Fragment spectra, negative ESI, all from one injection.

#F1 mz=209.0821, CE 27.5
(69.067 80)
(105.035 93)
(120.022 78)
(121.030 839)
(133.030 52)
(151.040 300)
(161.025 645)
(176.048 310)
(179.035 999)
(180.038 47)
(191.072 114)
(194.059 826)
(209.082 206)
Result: The ion is C11H13O4-. Likely class: Phenols. (p = 1.00).
Annotated peaks: 105.035: C7H5O-; 121.030: C7H5O2- loss of C4H8O2; 133.030: C8H5O2- loss of C3H8O2; 151.040: C8H7O3- loss of C3H6O; 161.025: C9H5O3- loss of C2H8O; 176.048: C10H8O3-•; 179.035: C9H7O4- loss of C2H6; 191.072: C11H11O3- loss of H2O; 194.059: C10H10O4-•; 209.082: C11H13O4- precursor

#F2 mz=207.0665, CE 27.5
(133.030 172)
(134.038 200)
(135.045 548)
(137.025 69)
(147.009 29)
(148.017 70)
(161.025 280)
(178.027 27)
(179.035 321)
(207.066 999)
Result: Ethyl caffeate, C11H12O4, [M-H]-, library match (level 2). SMILES CCOC(=O)C=Cc1ccc(O)c(O)c1 A positional isomer or stereoisomer could give the same spectrum. Belongs to Phenylpropanoids and polyketides / Cinnamic acids and derivatives.
Annotated peaks: 133.030: C8H5O2- loss of C3H6O2; 134.038: C8H6O2-•; 135.045: C8H7O2- loss of C3H4O2; 137.025: C7H5O3- loss of C4H6O; 161.025: C9H5O3- loss of C2H6O; 179.035: C9H7O4- caffeate; 207.066: C11H11O4- precursor

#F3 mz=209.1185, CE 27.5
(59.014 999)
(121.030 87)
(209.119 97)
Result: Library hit: Jasmonic acid; C12H18O3; [M-H]-; CCC=CCC1C(=O)CCC1CC(=O)O. Belongs to Lipids and lipid-like molecules / Fatty Acyls.
Annotated peaks: 59.014: C2H3O2- acetate or sugar cross-ring ion; 209.119: C12H17O3- precursor

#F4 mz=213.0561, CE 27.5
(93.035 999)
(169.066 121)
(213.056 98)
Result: Likely formula C13H10O3 ([M-H]-, ion C13H9O3-). (p = 1.00).
Chance of each structure for C13H10O3 [M-H]-: Phenyl salicylate, O=C(Oc1ccccc1)c1ccccc1O, p=0.30; 3-Phenoxybenzoic acid, O=C(O)c1cccc(Oc2ccccc2)c1, p=0.10; Diphenyl carbonate, O=C(Oc1ccccc1)Oc1ccccc1, p=0.06; 4-phenoxybenzoic acid, O=C(O)c1ccc(Oc2ccccc2)cc1, p=0.04; something else, p=0.50
Annotated peaks: 93.035: C6H5O-; 169.066: C12H9O- loss of CO2; 213.056: C13H9O3- precursor

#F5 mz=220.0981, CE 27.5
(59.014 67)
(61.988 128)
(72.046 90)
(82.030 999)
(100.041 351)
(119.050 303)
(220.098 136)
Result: The ion is C12H14NO3-. Likely class: Phenols. (p = 1.00).
Annotated peaks: 59.014: C2H3O2-; 72.046: C3H6NO-; 82.030: C4H4NO-; 100.041: C4H6NO2-; 119.050: C8H7O-; 220.098: C12H14NO3- precursor

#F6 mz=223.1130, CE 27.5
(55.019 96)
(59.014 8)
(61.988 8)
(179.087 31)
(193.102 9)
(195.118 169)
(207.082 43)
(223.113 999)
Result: Likely formula C16H16O ([M-H]-, ion C16H15O-). Likely class: Benzene and substituted derivatives. (p = 0.99).
Annotated peaks: 55.019: C3H3O-; 179.087: C14H11- loss of C2H4O; 193.102: C15H13- loss of CH2O; 195.118: C15H15- loss of CO; 207.082: C15H11O- loss of CH4; 223.113: C16H15O- precursor

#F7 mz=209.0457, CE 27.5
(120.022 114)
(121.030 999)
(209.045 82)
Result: Likely formula C10H10O5 ([M-H]-, ion C10H9O5-). (p = 0.93).
Annotated peaks: 120.022: C7H4O2-•; 121.030: C7H5O2- loss of C3H4O3; 209.045: C10H9O5- precursor

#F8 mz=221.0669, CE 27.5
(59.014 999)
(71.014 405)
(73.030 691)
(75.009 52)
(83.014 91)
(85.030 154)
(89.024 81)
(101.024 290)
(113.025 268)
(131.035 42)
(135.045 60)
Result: Likely formula C8H14O7 ([M-H]-, ion C8H13O7-). (p = 0.97).
Chance of each structure for C8H14O7 [M-H]-: CC(=O)OC(C(=O)CO)C(O)C(O)CO (in silico), p=0.11; [(3S,4R,5R)-3,4,5,6-tetrahydroxy-2-oxohexyl] acetate, CC(=O)OCC(=O)C(O)C(O)C(O)CO, p=0.03; something else, p=0.86
Annotated peaks: 59.014: C2H3O2-; 71.014: C3H3O2-; 73.030: C3H5O2-; 75.009: C2H3O3-; 83.014: C4H3O2-; 85.030: C4H5O2-; 89.024: C3H5O3-; 101.024: C4H5O3-; 113.025: C5H5O3-; 131.035: C5H7O4- loss of C3H6O3

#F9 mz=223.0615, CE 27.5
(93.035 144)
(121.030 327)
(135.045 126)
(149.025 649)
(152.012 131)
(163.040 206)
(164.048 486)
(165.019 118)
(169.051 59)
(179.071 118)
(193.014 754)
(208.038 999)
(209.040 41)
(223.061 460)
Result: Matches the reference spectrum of Sinapic acid. Formula C11H12O5, ion [M-H]-, structure COc1cc(C=CC(=O)O)cc(OC)c1O. Stereochemistry is not determined. Belongs to Phenylpropanoids and polyketides > Cinnamic acids and derivatives.
Annotated peaks: 93.035: C6H5O-; 121.030: C7H5O2-; 135.045: C8H7O2- loss of C3H4O3; 149.025: C8H5O3- loss of C3H6O2; 152.012: C7H4O4-•; 163.040: C9H7O3- coumarate; 164.048: C9H8O3-•; 165.019: C8H5O4- loss of C3H6O; 169.051: C8H9O4- loss of C3H2O; 179.071: C10H11O3- loss of CO2; 193.014: C9H5O5- loss of C2H6; 208.038: C10H8O5-•; 223.061: C11H11O5- precursor

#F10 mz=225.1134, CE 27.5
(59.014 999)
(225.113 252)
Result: The ion is C12H17O4-. (p = 1.00).
Annotated peaks: 59.014: C2H3O2-; 225.113: C12H17O4- precursor

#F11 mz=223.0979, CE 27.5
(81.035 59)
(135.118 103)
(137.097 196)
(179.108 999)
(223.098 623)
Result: [M-H]-, C12H16O4, OC(=O)c1c(O)cc(O)cc1CCCCC, Olivetolcarboxylic acid [level 2]. Belongs to Benzenoids > Benzene and substituted derivatives. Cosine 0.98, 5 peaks.
Annotated peaks: 81.035: C5H5O-; 135.118: C10H15- loss of C2O4; 137.097: C9H13O- loss of C3H2O3; 179.108: C11H15O2- loss of CO2; 223.098: C12H15O4- precursor

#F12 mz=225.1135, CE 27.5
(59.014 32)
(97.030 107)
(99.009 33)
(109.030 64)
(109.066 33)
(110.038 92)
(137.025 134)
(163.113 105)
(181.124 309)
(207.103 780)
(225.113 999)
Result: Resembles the [M-H]- spectrum of 5-(4-methyl-5-oxo-2H-furan-3-yl)pentanoic acid (CC1=C(CCCCC(=O)O)COC1=O, m/z 197.0819); the precursor differs by +C2H4. Formula C12H18O4, [M-H]-. The link is tentative.
Annotated peaks: 59.014: C2H3O2-; 97.030: C5H5O2-; 109.066: C7H9O-; 137.025: C7H5O3- loss of C5H12O; 163.113: C11H15O- loss of CH2O3; 181.124: C11H17O2- loss of CO2; 207.103: C12H15O3- loss of H2O; 225.113: C12H17O4- precursor

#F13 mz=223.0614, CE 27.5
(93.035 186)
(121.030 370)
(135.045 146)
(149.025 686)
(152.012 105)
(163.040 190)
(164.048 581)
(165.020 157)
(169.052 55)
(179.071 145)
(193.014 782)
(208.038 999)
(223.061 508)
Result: Putatively Sinapic acid (C11H12O5, [M-H]-): c1(OC)cc(C=CC(=O)O)cc(OC)c1O. Class: Phenylpropanoids and polyketides / Cinnamic acids and derivatives.
Annotated peaks: 93.035: C6H5O-; 121.030: C7H5O2-; 135.045: C8H7O2- loss of C3H4O3; 149.025: C8H5O3- loss of C3H6O2; 152.012: C7H4O4-•; 163.040: C9H7O3- coumarate; 164.048: C9H8O3-•; 165.020: C8H5O4- loss of C3H6O; 169.052: C8H9O4- loss of C3H2O; 179.071: C10H11O3- loss of CO2; 193.014: C9H5O5- loss of C2H6; 208.038: C10H8O5-•; 223.061: C11H11O5- precursor

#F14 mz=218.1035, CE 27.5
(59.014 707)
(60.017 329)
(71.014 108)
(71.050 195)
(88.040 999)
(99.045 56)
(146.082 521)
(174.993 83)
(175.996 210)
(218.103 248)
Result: Level 3: C9H17NO5 | [M-H]- | pantothenic acid or isomer | CC(C)(CO)C(O)C(=O)NCCC(=O)O. Compound class: Organic oxygen compounds > Organooxygen compounds. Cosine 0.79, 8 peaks.
Annotated peaks: 59.014: C2H3O2-; 71.014: C3H3O2-; 71.050: C4H7O-; 88.040: C3H6NO2-; 99.045: C5H7O2-; 146.082: C6H12NO3- loss of C3H4O2; 218.103: C9H16NO5- precursor

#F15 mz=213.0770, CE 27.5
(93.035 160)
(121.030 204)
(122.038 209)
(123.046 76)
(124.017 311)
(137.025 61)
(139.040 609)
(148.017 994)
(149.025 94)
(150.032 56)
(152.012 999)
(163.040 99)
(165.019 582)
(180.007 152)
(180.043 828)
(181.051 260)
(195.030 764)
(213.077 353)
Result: The ion is C10H13O5-. (p = 1.00).
Annotated peaks: 93.035: C6H5O-; 121.030: C7H5O2- loss of C3H8O3; 122.038: C7H6O2-•; 123.046: C7H7O2- loss of C3H6O3; 124.017: C6H4O3-•; 137.025: C7H5O3- loss of C3H8O2; 139.040: C7H7O3- loss of C3H6O2; 149.025: C8H5O3- loss of C2H8O2; 152.012: C7H4O4-•; 163.040: C9H7O3- loss of CH6O2; 165.019: C8H5O4- loss of C2H8O; 180.043: C9H8O4-•; 181.051: C9H9O4- loss of CH4O; 213.077: C10H13O5- precursor

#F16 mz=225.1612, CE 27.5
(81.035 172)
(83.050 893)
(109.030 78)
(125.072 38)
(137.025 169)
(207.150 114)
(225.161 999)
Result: Likely formula C12H22N2O2 ([M-H]-, ion C12H21N2O2-). (p = 0.97).
Annotated peaks: 81.035: C5H5O-; 83.050: C5H7O-; 109.030: C6H5O2-; 125.072: C6H9N2O-; 207.150: C12H19N2O- loss of H2O; 225.161: C12H21N2O2- precursor

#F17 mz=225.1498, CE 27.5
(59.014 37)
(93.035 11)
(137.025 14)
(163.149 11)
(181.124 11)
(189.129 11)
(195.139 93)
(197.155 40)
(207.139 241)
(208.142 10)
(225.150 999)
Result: Likely formula C13H22O3 ([M-H]-, ion C13H21O3-). Likely class: Fatty Acyls. (p = 0.99).
Annotated peaks: 59.014: C2H3O2-; 93.035: C6H5O-; 163.149: C12H19- loss of CH2O3; 181.124: C11H17O2- loss of C2H4O; 189.129: C13H17O- loss of 2 H2O; 195.139: C12H19O2- loss of CH2O; 197.155: C12H21O2- loss of CO; 207.139: C13H19O2- loss of H2O; 225.150: C13H21O3- precursor

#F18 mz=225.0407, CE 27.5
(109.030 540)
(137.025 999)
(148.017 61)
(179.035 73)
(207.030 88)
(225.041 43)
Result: The ion is C10H9O6-. (p = 1.00).
Annotated peaks: 109.030: C6H5O2-; 137.025: C7H5O3- loss of C3H4O3; 179.035: C9H7O4- loss of CH2O2; 207.030: C10H7O5- loss of H2O; 225.041: C10H9O6- precursor
